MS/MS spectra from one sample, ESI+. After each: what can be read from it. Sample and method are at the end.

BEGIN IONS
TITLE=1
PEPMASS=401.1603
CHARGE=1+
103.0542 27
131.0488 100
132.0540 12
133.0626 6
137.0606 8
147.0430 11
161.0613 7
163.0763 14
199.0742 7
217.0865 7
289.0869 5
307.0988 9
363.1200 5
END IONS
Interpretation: Ion formula C22H25O7+; adduct and structure open. Observed at 326 s.
Fragment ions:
  103.0542: C8H7+
  131.0488: C9H7O+
  137.0606: C8H9O2+
  163.0763: C10H11O2+
  217.0865: C13H13O3+
  289.0869: C19H13O3+

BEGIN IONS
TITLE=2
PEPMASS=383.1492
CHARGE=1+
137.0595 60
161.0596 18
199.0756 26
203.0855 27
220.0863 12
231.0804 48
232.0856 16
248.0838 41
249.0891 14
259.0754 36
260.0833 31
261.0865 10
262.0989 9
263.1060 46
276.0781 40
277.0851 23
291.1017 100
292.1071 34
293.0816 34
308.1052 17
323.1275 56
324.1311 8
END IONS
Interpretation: Ion formula C22H23O6+; adduct and structure open. Observed at 306 s.
Fragment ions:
  137.0595: C8H9O2+
  161.0596: C10H9O2+
  199.0756: C13H11O2+
  203.0855: C16H11+
  231.0804: C17H11O+
  248.0838: C17H12O2+•
  260.0833: C18H12O2+•
  263.1060: C18H15O2+
  276.0781: C18H12O3+•
  291.1017: C19H15O3+ loss of C3H8O3
  293.0816: C18H13O4+ loss of C4H10O2
  308.1052: C19H16O4+•
  323.1275: C20H19O4+ loss of C2H4O2

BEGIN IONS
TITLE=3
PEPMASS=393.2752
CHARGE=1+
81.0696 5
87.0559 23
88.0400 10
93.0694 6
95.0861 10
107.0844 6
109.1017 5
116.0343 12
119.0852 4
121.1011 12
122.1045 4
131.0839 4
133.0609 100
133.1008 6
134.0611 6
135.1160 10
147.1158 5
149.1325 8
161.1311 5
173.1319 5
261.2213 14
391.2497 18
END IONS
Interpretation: Likely formula C22H36N2O4 ([M+H]+, ion C22H37N2O4+). Likely class: Carboxylic acids and derivatives. Observed at 412 s.
Fragment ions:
  81.0696: C6H9+
  87.0559: C3H7N2O+
  88.0400: C3H6NO2+
  93.0694: C7H9+
  95.0861: C7H11+
  109.1017: C8H13+
  116.0343: C4H6NO3+
  119.0852: C9H11+
  121.1011: C9H13+
  133.0609: C4H9N2O3+
  133.1008: C10H13+
  134.0611: C8H8NO+
  135.1160: C10H15+
  149.1325: C11H17+
  173.1319: C13H17+
  261.2213: C18H29O+

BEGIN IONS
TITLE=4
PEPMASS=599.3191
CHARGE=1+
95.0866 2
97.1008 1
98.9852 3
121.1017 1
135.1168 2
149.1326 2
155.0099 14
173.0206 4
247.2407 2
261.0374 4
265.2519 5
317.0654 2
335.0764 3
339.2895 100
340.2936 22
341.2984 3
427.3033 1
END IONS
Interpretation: Likely formula C27H51O12P ([M+H]+, ion C27H52O12P+). Likely class: Glycerophospholipids. Observed at 419 s.
Fragment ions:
  155.0099: C3H8O5P+
  173.0206: C3H10O6P+
  339.2895: C21H39O3+

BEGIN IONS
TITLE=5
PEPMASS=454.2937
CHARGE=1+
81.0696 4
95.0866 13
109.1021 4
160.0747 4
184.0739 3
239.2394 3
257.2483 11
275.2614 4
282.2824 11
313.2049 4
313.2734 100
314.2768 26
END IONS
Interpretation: Fragments are those of a lysophosphatidylethanolamine. Mass fits LPE 16:0, C21H44NO7P, as [M+H]+. Observed at 414 s.
Fragment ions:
  95.0866: C7H11+
  109.1021: C8H13+
  257.2483: C16H33O2+
  313.2734: C19H37O3+

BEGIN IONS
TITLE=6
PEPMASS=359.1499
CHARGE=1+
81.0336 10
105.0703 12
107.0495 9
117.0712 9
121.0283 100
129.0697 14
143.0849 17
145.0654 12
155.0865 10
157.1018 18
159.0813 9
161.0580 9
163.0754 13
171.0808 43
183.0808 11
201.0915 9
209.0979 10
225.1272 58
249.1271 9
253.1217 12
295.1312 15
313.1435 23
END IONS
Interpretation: Likely formula C20H22O6 ([M+H]+, ion C20H23O6+). Observed at 299 s.
Fragment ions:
  81.0336: C5H5O+
  105.0703: C8H9+
  107.0495: C7H7O+
  121.0283: C7H5O2+
  129.0697: C10H9+
  143.0849: C11H11+
  145.0654: C10H9O+
  155.0865: C12H11+
  157.1018: C12H13+
  159.0813: C11H11O+
  163.0754: C10H11O2+
  171.0808: C12H11O+
  183.0808: C13H11O+
  201.0915: C13H13O2+
  225.1272: C16H17O+
  249.1271: C18H17O+
  253.1217: C17H17O2+
  313.1435: C19H21O4+ loss of CH2O2

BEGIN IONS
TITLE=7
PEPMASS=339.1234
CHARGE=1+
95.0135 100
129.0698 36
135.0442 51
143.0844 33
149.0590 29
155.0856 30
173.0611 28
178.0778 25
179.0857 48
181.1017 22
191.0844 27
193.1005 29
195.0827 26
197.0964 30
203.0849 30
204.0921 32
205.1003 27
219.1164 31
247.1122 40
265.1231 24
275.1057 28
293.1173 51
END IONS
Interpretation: Ion formula C20H19O5+; adduct and structure open. Observed at 316 s.
Fragment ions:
  95.0135: C5H3O2+
  129.0698: C10H9+
  135.0442: C8H7O2+
  149.0590: C9H9O2+
  155.0856: C12H11+
  178.0778: C14H10+•
  179.0857: C14H11+
  181.1017: C14H13+
  193.1005: C15H13+
  197.0964: C14H13O+
  203.0849: C16H11+
  219.1164: C17H15+
  247.1122: C18H15O+ loss of C2H4O4
  265.1231: C18H17O2+ loss of C2H2O3
  293.1173: C19H17O3+ loss of CH2O2
Structure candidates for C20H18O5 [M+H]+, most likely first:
  Dugesin C, C=C1C2=C(CCC13CCC=C1C(=O)OCC13)C(=O)OC2c1ccoc1 0.34
  CC1=C2CCC=C3C(=O)OCC32CCC2=C1C(c1ccoc1)OC2=O 0.17
  other 0.49

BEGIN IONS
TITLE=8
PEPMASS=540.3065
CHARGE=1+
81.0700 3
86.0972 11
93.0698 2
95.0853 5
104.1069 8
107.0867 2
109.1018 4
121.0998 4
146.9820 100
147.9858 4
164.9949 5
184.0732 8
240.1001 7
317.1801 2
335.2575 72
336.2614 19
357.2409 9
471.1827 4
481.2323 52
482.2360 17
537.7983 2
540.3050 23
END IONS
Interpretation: Likely formula C26H48NO7P ([M+Na]+, ion C26H48NNaO7P+). Likely class: Glycerophospholipids. Observed at 386 s.
Fragment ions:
  86.0972: C5H12N+
  95.0853: C7H11+
  104.1069: C5H14NO+
  146.9820: C2H5NaO4P+
  335.2575: C21H35O3+
  481.2323: C23H39NaO7P+ loss of C3H9N
  540.3050: precursor

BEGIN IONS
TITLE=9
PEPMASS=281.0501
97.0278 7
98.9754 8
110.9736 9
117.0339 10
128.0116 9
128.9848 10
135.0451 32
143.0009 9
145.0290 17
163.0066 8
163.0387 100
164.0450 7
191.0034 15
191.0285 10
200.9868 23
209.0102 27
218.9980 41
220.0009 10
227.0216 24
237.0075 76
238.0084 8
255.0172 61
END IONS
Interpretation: No confident match or formula. Observed at 231 s.

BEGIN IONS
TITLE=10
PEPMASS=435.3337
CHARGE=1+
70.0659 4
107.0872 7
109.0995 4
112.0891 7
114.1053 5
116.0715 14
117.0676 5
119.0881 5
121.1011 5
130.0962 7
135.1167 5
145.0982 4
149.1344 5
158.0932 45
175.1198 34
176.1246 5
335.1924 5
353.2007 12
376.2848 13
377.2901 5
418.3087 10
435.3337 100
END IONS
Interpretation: Likely formula C24H42N4O3 ([M+H]+, ion C24H43N4O3+). Likely class: Carboxylic acids and derivatives. Observed at 383 s.
Fragment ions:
  70.0659: C4H8N+
  116.0715: C5H10NO2+
  121.1011: C9H13+
  135.1167: C10H15+
  145.0982: C6H13N2O2+
  158.0932: C6H12N3O2+
  175.1198: C6H15N4O2+
  376.2848: C23H38NO3+ loss of CH5N3
  435.3337: precursor

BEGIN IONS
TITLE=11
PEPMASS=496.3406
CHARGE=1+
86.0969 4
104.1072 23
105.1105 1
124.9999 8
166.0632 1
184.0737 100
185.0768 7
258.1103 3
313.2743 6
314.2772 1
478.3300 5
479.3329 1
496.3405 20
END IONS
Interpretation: lysophosphatidylcholine; LPC 16:0; C24H50NO7P; [M+H]+. Observed at 421 s.
Fragment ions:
  86.0969: C5H12N+
  104.1072: C5H14NO+
  124.9999: C2H6O4P+
  184.0737: C5H15NO4P+
  313.2743: C19H37O3+
  478.3300: C24H49NO6P+ loss of H2O
  496.3405: precursor

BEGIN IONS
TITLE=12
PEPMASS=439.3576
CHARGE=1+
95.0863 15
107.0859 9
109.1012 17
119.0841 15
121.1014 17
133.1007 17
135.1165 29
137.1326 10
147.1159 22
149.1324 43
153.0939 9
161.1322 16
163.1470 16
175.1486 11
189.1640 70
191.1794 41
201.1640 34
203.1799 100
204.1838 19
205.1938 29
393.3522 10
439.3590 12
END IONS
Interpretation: Ion formula C30H47O2+; adduct and structure open. Likely class: Prenol lipids. Observed at 397 s.
Fragment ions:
  95.0863: C7H11+
  107.0859: C8H11+
  109.1012: C8H13+
  121.1014: C9H13+
  133.1007: C10H13+
  135.1165: C10H15+
  137.1326: C10H17+
  149.1324: C11H17+
  161.1322: C12H17+
  175.1486: C13H19+
  189.1640: C14H21+
  191.1794: C14H23+
  201.1640: C15H21+
  203.1799: C15H23+
  393.3522: C29H45+ loss of CH2O2
  439.3590: precursor

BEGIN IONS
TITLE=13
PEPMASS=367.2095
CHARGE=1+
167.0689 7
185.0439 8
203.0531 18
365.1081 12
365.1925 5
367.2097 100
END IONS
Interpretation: Ion formula C18H32NaO6+; adduct and structure open. Observed at 260 s.
Fragment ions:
  167.0689: C7H12NaO3+
  185.0439: C8H9O5+
  203.0531: C6H12NaO6+
  367.2097: precursor
Structure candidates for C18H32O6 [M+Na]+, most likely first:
  CC(C=CC1CCCCC1(C)C)OC1OC(CO)C(O)C(O)C1O 0.07
  2-(2-dodecanoyloxypropanoyloxy)propanoic acid, CCCCCCCCCCCC(=O)OC(C)C(=O)OC(C)C(=O)O 0.03
  other 0.90

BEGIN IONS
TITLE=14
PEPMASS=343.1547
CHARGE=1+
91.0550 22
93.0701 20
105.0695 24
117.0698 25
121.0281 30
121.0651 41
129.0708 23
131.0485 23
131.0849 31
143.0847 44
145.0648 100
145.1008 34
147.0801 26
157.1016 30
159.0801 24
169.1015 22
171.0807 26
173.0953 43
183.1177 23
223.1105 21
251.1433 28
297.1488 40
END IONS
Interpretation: Likely formula C20H22O5 ([M+H]+, ion C20H23O5+). Observed at 317 s.
Fragment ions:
  91.0550: C7H7+
  93.0701: C7H9+
  105.0695: C8H9+
  117.0698: C9H9+
  121.0281: C7H5O2+
  121.0651: C8H9O+
  129.0708: C10H9+
  131.0485: C9H7O+
  131.0849: C10H11+
  145.0648: C10H9O+
  145.1008: C11H13+
  147.0801: C10H11O+
  157.1016: C12H13+
  159.0801: C11H11O+
  169.1015: C13H13+
  171.0807: C12H11O+
  183.1177: C14H15+
  251.1433: C18H19O+ loss of C2H4O4
  297.1488: C19H21O3+ loss of CH2O2

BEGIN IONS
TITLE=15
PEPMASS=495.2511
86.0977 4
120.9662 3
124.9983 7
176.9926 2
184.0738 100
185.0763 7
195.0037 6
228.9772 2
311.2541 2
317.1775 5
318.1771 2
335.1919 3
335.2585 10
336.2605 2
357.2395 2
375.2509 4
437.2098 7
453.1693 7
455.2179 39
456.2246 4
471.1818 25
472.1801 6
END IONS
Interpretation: No confident match or formula. Observed at 390 s.

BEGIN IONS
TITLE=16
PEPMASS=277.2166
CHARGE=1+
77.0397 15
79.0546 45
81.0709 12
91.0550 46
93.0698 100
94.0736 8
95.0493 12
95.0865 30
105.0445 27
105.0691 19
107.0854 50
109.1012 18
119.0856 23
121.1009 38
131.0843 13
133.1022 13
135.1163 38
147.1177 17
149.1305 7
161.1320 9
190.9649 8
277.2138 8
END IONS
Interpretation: Ion formula C18H29O2+; adduct and structure open. Likely class: Fatty Acyls. May be an in-source fragment. Observed at 406 s.
Fragment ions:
  79.0546: C6H7+
  81.0709: C6H9+
  91.0550: C7H7+
  93.0698: C7H9+
  95.0493: C6H7O+
  95.0865: C7H11+
  105.0691: C8H9+
  107.0854: C8H11+
  109.1012: C8H13+
  119.0856: C9H11+
  121.1009: C9H13+
  133.1022: C10H13+
  135.1163: C10H15+
  147.1177: C11H15+
  161.1320: C12H17+
  277.2138: precursor

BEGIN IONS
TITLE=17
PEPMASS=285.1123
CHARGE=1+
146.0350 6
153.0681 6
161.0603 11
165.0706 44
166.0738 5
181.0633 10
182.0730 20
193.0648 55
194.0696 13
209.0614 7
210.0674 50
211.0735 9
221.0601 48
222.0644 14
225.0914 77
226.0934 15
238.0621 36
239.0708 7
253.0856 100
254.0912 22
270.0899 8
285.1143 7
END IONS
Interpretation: Ion formula C17H17O4+; adduct and structure open. May be an in-source fragment. Observed at 252 s.
Fragment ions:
  161.0603: C10H9O2+
  165.0706: C13H9+
  182.0730: C13H10O+•
  193.0648: C14H9O+ loss of C3H8O3
  210.0674: C14H10O2+•
  221.0601: C15H9O2+ loss of C2H8O2
  225.0914: C15H13O2+ loss of C2H4O2
  238.0621: C15H10O3+•
  239.0708: C15H11O3+ loss of C2H6O
  253.0856: C16H13O3+ loss of CH4O
  285.1143: precursor

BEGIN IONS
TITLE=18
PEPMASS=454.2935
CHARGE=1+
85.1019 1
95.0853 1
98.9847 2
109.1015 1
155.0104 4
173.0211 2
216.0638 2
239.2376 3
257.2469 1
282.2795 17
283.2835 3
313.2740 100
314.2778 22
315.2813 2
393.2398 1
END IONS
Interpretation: Level 3: LPE 16:0 | C21H44NO7P | [M+H]+. Branching and the place of the chain on the backbone are not determined. Observed at 418 s.
Fragment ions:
  282.2795: C18H36NO+
  313.2740: C19H37O3+

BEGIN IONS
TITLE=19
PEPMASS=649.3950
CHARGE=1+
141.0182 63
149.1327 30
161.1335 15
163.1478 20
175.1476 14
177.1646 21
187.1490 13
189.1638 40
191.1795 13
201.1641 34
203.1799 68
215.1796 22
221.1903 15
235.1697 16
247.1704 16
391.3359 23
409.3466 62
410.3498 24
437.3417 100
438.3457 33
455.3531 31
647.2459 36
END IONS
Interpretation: [M+H]+ of C36H56O10: CC1(C)CCC2(C(=O)O)CCC3(C)C(=CCC4C5(C)CCC(OC6OC(C(=O)O)C(O)C(O)C6O)C(C)(CO)C5CCC43C)C2C1, or an isomer much like it. Likely class: Prenol lipids. Observed at 358 s.
Fragment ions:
  141.0182: C6H5O4+
  149.1327: C11H17+
  161.1335: C12H17+
  163.1478: C12H19+
  175.1476: C13H19+
  177.1646: C13H21+
  187.1490: C14H19+
  189.1638: C14H21+
  191.1795: C14H23+
  201.1641: C15H21+
  203.1799: C15H23+
  215.1796: C16H23+
  221.1903: C15H25O+
  235.1697: C15H23O2+
  247.1704: C16H23O2+
  391.3359: C29H43+
  409.3466: C29H45O+
  437.3417: C30H45O2+
  455.3531: C30H47O3+
Structure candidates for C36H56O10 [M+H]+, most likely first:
  CC1(C)CCC2(C(=O)O)CCC3(C)C(=CCC4C5(C)CCC(OC6OC(C(=O)O)C(O)C(O)C6O)C(C)(CO)C5CCC43C)C2C1 0.36
  other 0.64

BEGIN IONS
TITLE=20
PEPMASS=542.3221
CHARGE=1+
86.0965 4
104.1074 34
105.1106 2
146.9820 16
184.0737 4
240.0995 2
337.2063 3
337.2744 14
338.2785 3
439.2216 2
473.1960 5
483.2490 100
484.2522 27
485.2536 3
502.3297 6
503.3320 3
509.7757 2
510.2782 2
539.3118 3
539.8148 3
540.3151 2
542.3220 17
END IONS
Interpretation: Likely formula C26H50NO7P ([M+Na]+, ion C26H50NNaO7P+). Observed at 408 s.
Fragment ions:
  86.0965: C5H12N+
  104.1074: C5H14NO+
  146.9820: C2H5NaO4P+
  337.2744: C21H37O3+
  483.2490: C23H41NaO7P+ loss of C3H9N
  502.3297: C26H49NO6P+ loss of HNaO

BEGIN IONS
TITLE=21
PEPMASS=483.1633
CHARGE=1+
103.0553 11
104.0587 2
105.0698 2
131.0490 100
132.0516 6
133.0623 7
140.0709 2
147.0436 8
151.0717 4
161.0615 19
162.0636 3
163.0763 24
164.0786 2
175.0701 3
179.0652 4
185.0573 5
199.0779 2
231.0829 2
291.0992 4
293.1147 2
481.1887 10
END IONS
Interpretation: Likely formula C24H28O9 ([M+Na]+, ion C24H28NaO9+). Likely class: Phenols. Observed at 327 s.
Fragment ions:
  103.0553: C8H7+
  131.0490: C9H7O+
  133.0623: C7H10NaO+
  147.0436: C9H7O2+
  163.0763: C10H11O2+
  185.0573: C10H10NaO2+
  291.0992: C17H16NaO3+
Structure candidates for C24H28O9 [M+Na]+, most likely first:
  COc1cc(C(O)C(COC(C)=O)Oc2ccc(C=CCOC(C)=O)cc2OC)ccc1O 0.50
  COc1cc(C(O)C(COC(C)=O)Oc2ccc(C=CCOC(C)=O)cc2)cc(OC)c1O 0.04
  other 0.46

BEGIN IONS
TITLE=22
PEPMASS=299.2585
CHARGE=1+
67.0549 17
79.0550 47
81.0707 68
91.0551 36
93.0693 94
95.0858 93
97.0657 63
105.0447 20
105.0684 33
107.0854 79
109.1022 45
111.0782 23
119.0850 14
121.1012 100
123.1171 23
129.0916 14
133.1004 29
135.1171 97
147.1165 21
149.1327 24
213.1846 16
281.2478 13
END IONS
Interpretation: Ion formula C18H35O3+; adduct and structure open. Observed at 368 s.
Fragment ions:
  67.0549: C5H7+
  79.0550: C6H7+
  81.0707: C6H9+
  91.0551: C7H7+
  93.0693: C7H9+
  95.0858: C7H11+
  97.0657: C6H9O+
  107.0854: C8H11+
  109.1022: C8H13+
  119.0850: C9H11+
  121.1012: C9H13+
  123.1171: C9H15+
  129.0916: C7H13O2+
  133.1004: C10H13+
  135.1171: C10H15+
  147.1165: C11H15+
  149.1327: C11H17+
  213.1846: C13H25O2+ loss of C5H10O
  281.2478: C18H33O2+ loss of H2O

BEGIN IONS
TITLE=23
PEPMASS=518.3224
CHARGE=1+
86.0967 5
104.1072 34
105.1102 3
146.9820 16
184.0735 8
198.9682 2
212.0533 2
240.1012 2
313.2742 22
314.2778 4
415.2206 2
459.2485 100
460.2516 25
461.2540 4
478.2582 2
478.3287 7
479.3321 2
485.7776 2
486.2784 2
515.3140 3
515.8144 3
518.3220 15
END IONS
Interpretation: [M+Na]+ of C24H50NO7P. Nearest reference: LPC 16:0; the fit is partial. Branching and the place of the chain on the backbone are not determined. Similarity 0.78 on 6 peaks. Observed at 422 s.
Fragment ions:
  86.0967: C5H12N+
  104.1072: C5H14NO+
  146.9820: C2H5NaO4P+
  313.2742: C19H37O3+
  459.2485: C21H41NaO7P+ loss of C3H9N

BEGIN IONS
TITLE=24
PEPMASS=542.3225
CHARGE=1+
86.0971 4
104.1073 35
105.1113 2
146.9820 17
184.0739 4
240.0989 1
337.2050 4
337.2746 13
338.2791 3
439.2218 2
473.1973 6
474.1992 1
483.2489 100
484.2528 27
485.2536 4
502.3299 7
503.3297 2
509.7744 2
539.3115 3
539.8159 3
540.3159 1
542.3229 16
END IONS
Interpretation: Likely formula C26H50NO7P ([M+Na]+, ion C26H50NNaO7P+). Likely class: Glycerophospholipids. Observed at 410 s.
Fragment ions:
  86.0971: C5H12N+
  104.1073: C5H14NO+
  146.9820: C2H5NaO4P+
  337.2746: C21H37O3+
  483.2489: C23H41NaO7P+ loss of C3H9N
  502.3299: C26H49NO6P+ loss of HNaO

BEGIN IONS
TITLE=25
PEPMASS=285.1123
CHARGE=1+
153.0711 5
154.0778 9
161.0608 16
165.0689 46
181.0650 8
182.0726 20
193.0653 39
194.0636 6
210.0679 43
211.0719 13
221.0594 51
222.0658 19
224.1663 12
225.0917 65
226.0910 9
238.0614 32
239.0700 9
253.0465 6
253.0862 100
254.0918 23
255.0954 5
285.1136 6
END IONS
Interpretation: Ion formula C17H17O4+; adduct and structure open. Observed at 240 s.
Fragment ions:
  161.0608: C10H9O2+
  181.0650: C13H9O+
  182.0726: C13H10O+•
  193.0653: C14H9O+ loss of C3H8O3
  210.0679: C14H10O2+•
  221.0594: C15H9O2+ loss of C2H8O2
  225.0917: C15H13O2+ loss of C2H4O2
  239.0700: C15H11O3+ loss of C2H6O
  253.0862: C16H13O3+ loss of CH4O
  285.1136: precursor

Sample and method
Source given for the study: food metagenome
Mass spectrometer: maXis
Run details: material: black chia seeds
Title: GFOP - subsets - Qemistree
Tags: food, global foodomics
